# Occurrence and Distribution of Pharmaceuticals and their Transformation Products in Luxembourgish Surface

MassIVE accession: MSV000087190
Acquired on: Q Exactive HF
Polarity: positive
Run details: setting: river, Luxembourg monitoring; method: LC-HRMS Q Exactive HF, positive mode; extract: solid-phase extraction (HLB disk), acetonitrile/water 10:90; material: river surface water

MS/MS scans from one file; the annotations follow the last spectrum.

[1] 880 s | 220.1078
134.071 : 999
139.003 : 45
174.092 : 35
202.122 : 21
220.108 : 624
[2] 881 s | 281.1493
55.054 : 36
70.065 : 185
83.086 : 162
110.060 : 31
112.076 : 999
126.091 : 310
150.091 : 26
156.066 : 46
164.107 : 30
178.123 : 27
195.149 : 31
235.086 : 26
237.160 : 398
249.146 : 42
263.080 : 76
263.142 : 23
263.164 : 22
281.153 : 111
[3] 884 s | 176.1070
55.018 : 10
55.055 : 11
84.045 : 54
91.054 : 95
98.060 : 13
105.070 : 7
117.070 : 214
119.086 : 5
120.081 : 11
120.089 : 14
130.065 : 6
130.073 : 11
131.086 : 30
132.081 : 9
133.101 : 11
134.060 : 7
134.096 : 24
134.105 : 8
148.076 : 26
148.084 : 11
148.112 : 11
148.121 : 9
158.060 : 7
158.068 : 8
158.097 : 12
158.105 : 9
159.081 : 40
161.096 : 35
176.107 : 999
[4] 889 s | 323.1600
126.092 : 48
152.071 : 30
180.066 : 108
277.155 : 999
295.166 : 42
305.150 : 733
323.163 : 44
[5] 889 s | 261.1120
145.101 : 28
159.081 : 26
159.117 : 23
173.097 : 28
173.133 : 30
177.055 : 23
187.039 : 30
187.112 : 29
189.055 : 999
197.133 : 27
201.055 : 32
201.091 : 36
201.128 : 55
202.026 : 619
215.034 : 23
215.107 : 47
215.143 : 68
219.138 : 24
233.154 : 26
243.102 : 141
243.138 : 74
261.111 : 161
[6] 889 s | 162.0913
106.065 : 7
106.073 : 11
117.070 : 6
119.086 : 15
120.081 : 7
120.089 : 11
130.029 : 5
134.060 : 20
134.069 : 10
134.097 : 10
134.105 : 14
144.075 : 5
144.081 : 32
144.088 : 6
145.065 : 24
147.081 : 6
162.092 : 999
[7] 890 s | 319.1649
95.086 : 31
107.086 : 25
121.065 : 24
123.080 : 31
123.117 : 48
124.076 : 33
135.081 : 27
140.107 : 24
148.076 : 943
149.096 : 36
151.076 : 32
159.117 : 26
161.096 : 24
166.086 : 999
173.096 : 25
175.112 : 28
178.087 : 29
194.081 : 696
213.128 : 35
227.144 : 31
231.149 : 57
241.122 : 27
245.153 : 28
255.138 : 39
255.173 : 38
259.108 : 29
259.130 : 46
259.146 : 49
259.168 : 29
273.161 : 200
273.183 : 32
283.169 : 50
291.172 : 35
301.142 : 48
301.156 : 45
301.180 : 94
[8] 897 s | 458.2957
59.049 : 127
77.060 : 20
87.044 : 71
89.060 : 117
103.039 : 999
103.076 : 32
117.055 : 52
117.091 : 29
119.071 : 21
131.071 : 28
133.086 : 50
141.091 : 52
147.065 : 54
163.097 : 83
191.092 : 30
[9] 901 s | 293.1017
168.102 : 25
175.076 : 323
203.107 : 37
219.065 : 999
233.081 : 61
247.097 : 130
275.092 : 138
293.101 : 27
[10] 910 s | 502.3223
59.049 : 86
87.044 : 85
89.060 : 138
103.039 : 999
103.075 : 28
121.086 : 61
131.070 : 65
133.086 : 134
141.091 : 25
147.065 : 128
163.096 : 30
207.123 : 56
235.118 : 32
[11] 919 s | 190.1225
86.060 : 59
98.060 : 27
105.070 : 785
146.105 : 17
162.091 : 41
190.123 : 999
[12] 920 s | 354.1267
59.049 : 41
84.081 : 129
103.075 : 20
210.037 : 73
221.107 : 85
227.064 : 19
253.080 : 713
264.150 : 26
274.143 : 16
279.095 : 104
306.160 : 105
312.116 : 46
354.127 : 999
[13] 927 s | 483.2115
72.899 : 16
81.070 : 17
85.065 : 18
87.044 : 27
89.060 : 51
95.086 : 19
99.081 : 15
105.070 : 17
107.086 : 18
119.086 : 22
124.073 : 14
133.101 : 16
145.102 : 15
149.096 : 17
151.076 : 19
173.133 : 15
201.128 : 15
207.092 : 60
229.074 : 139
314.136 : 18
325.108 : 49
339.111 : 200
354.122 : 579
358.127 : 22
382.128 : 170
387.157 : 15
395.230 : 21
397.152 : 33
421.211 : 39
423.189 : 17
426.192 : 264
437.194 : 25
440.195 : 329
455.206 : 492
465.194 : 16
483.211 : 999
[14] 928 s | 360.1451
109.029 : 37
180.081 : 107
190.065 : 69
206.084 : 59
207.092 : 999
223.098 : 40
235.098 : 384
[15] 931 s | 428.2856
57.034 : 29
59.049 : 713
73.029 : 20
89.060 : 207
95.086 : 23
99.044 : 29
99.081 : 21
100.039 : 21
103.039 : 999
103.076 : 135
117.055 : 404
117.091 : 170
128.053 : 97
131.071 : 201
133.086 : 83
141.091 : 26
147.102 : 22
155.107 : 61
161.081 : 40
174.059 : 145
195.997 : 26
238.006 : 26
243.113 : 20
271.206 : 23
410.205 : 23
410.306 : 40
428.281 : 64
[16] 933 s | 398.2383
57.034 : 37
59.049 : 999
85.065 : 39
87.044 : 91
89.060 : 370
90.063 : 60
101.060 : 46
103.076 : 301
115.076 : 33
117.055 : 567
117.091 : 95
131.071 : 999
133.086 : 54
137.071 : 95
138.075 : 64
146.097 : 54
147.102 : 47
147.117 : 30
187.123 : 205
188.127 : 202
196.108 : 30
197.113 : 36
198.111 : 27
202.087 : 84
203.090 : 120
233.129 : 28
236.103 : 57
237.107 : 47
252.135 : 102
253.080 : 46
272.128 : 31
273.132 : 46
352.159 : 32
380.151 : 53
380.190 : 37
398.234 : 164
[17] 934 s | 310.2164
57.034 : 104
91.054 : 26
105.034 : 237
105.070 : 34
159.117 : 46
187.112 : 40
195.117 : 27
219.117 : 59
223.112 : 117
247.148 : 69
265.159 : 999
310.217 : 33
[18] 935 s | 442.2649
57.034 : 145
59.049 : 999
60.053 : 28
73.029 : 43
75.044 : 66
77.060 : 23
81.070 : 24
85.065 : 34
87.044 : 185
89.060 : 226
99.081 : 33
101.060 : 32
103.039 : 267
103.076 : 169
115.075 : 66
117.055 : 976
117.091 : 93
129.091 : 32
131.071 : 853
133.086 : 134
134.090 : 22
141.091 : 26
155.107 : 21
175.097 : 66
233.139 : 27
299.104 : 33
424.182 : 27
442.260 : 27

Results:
1 (220.1078): Ion C11H14N3O2+, likely [M+H]+ of C11H13N3O2; structure open.
Peak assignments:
220.108 = C11H14N3O2+ (precursor)
134.071 = C7H8N3+
2 (281.1493): Best ion formula, uncertain: C14H21N2O4+.
Peak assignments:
281.153 = C14H21N2O4+ (precursor)
237.160 = C13H21N2O2+
156.066 = C7H10NO3+
126.091 = C7H12NO+
112.076 = C6H10NO+
83.086 = C6H11+
70.065 = C4H8N+
3 (176.1070): Ion C11H14NO+, likely [M+H]+ of C11H13NO; structure open.
Peak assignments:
176.107 = C11H14NO+ (precursor)
159.081 = C11H11O+
158.097 = C11H12N+
148.112 = C10H14N+
148.076 = C9H10NO+
134.096 = C9H12N+
133.101 = C10H13+
132.081 = C9H10N+
131.086 = C10H11+
120.081 = C8H10N+
117.070 = C9H9+
98.060 = C5H8NO+
91.054 = C7H7+
84.045 = C4H6NO+
55.055 = C4H7+
55.018 = C3H3O+
Possible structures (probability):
O=C1CCC(Cc2ccccc2)N1 as [M+H]+: 0.20
4-amino-5-phenylpentanoic acid, NC(CCC(=O)O)Cc1ccccc1 as [M+H-H2O]+: 0.03
something else: 0.77
4 (323.1600): Ion C16H23N2O5+, likely [M+H]+ of C16H22N2O5; structure open.
Peak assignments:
323.163 = C16H23N2O5+ (precursor)
305.150 = C16H21N2O4+
295.166 = C15H23N2O4+
277.155 = C15H21N2O3+
180.066 = C9H10NO3+
126.092 = C7H12NO+
5 (261.1120): Composition C15H17O4+; not identified further. Likely class: Coumarins and derivatives.
Peak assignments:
261.111 = C15H17O4+ (precursor)
243.102 = C15H15O3+
215.107 = C14H15O2+
189.055 = C11H9O3+
6 (162.0913): Composition C10H12NO+; not identified further.
Peak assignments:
162.092 = C10H12NO+ (precursor)
145.065 = C10H9O+
144.081 = C10H10N+
134.097 = C9H12N+
134.060 = C8H8NO+
120.081 = C8H10N+
119.086 = C9H11+
117.070 = C9H9+
106.065 = C7H8N+
7 (319.1649): Ion C17H23N2O4+, likely [M+H]+ of C17H22N2O4; structure open.
Peak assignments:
301.156 = C17H21N2O3+
273.161 = C16H21N2O2+
231.149 = C14H19N2O+
194.081 = C10H12NO3+
166.086 = C9H12NO2+
148.076 = C9H10NO+
123.117 = C9H15+
8 (458.2957): Ion C20H44NO10+, likely [M+NH4]+ of C20H40O10; structure open. Likely class: Carboxylic acids and derivatives.
Peak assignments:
163.097 = C7H15O4+
147.065 = C6H11O4+
141.091 = C8H13O2+
133.086 = C6H13O3+
117.055 = C5H9O3+
103.039 = C4H7O3+
89.060 = C4H9O2+
87.044 = C4H7O2+
59.049 = C3H7O+
Possible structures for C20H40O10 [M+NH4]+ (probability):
COC(=O)COCCOCCOCCOCCOCCOCCOCCOC(C)C: 0.18
CC(C)(C)OC(=O)COCCOCCOCCOCCOCCOCCOCCO: 0.03
COCCOCCOCCOCCOCCOCCOCCOCC(=O)OC(C)C (in silico): 0.03
something else: 0.76
9 (293.1017): Composition C15H17O6+; not identified further.
Peak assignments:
293.101 = C15H17O6+ (precursor)
275.092 = C15H15O5+
247.097 = C14H15O4+
233.081 = C13H13O4+
219.065 = C12H11O4+
175.076 = C11H11O2+
10 (502.3223): Ion C22H48NO11+, likely [M+NH4]+ of C22H44O11; structure open.
Peak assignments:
207.123 = C9H19O5+
147.065 = C6H11O4+
133.086 = C6H13O3+
131.070 = C6H11O3+
121.086 = C5H13O3+
103.039 = C4H7O3+
89.060 = C4H9O2+
87.044 = C4H7O2+
59.049 = C3H7O+
Possible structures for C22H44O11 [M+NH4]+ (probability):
CC(C)(C)OC(=O)COCCOCCOCCOCCOCCOCCOCCOCCO: 0.34
COCCOCCOCCOCCOCCOCCOCCOCCOCC(=O)OC(C)C (in silico): 0.06
something else: 0.60
11 (190.1225): Composition C12H16NO+; not identified further.
Peak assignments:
190.123 = C12H16NO+ (precursor)
162.091 = C10H12NO+
105.070 = C8H9+
86.060 = C4H8NO+
12 (354.1267): Ion C19H20N3O2S+, likely [M+H]+ of C19H19N3O2S; structure open. Likely class: Benzothiazepines.
Peak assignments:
354.127 = C19H20N3O2S+ (precursor)
312.116 = C17H18N3OS+
306.160 = C19H20N3O+
279.095 = C17H15N2S+
253.080 = C15H13N2S+
221.107 = C15H13N2+
210.037 = C13H8NS+
84.081 = C5H10N+
59.049 = C3H7O+
Possible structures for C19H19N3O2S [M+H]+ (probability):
O=C(O)CN1CCN(C2=Nc3ccccc3Sc3ccccc32)CC1 (in silico): 0.22
something else: 0.78
13 (483.2115): Ion C25H28N6NaO3+, likely [M+Na]+ of C25H28N6O3; structure open.
Peak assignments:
483.211 = C25H28N6NaO3+ (precursor)
421.211 = C24H26N6Na+
397.152 = C23H22N2NaO3+
382.128 = C20H17N5NaO2+
354.122 = C20H17N3NaO2+
339.111 = C20H16N2NaO2+
229.074 = C14H10N2Na+
207.092 = C14H11N2+
87.044 = C4H7O2+
Possible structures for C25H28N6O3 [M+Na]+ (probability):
CCCc1nc(C(C)(C)O)c(C(=O)OC)n1Cc1ccc(-c2ccccc2-c2nn[nH]n2)cc1: 0.35
CC(O)CCC1=NC2(CCC(O)C2)C(=O)N1Cc1ccc(-c2ccccc2-c2nn[nH]n2)cc1: 0.03
something else: 0.62
14 (360.1451): Ion C20H18N5O2+, likely [M+H]+ of C20H17N5O2; structure open. Likely class: Benzene and substituted derivatives.
Peak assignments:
235.098 = C14H11N4+
207.092 = C14H11N2+
190.065 = C14H8N+
180.081 = C13H10N+
15 (428.2856): Ion C19H42NO9+, likely [M+NH4]+ of C19H38O9; structure open. Likely class: Carboxylic acids and derivatives.
Peak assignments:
428.281 = C19H42NO9+ (precursor)
161.081 = C7H13O4+
155.107 = C9H15O2+
133.086 = C6H13O3+
131.071 = C6H11O3+
117.091 = C6H13O2+
117.055 = C5H9O3+
103.076 = C5H11O2+
103.039 = C4H7O3+
89.060 = C4H9O2+
59.049 = C3H7O+
Possible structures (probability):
COCCOCCOCCOCCOCCOCCOCC(=O)OC(C)(C)C as [M+NH4]+: 0.30
COCCOCCOCCOCCOCCOCCOCCOCCOCCN as [M+H]+: 0.04
CCCCOCCOCCOCCOCCOCCOCCOCC(=O)OC as [M+NH4]+: 0.03
something else: 0.63
16 (398.2383): Ion C17H36NO9+, likely [M+NH4]+ of C17H32O9; structure open. Likely class: Carboxylic acids and derivatives.
Peak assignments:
398.234 = C17H36NO9+ (precursor)
202.087 = C12H12NO2+
147.102 = C7H15O3+
133.086 = C6H13O3+
131.071 = C6H11O3+
117.091 = C6H13O2+
117.055 = C5H9O3+
103.076 = C5H11O2+
101.060 = C5H9O2+
89.060 = C4H9O2+
87.044 = C4H7O2+
59.049 = C3H7O+
17 (310.2164): C21H27NO, seen as [M+H]+. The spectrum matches Methadone, CCC(=O)C(CC(C)N(C)C)(c1ccccc1)c1ccccc1 (MSI level 2).
Peak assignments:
310.217 = C21H28NO+ (precursor)
265.159 = C19H21O+
247.148 = C19H19+
223.112 = C16H15O+ (piece *C(C(=O)CC)(c1ccccc1)c1ccccc1)
195.117 = C15H15+
187.112 = C13H15O+
159.117 = C12H15+
105.070 = C8H9+
105.034 = C7H5O+
91.054 = C7H7+
57.034 = C3H5O+
18 (442.2649): Ion C19H40NO10+, likely [M+NH4]+ of C19H36O10; structure open.
Peak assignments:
175.097 = C8H15O4+
133.086 = C6H13O3+
131.071 = C6H11O3+
117.091 = C6H13O2+
117.055 = C5H9O3+
115.075 = C6H11O2+
103.076 = C5H11O2+
103.039 = C4H7O3+
89.060 = C4H9O2+
87.044 = C4H7O2+
75.044 = C3H7O2+
73.029 = C3H5O2+
59.049 = C3H7O+
57.034 = C3H5O+
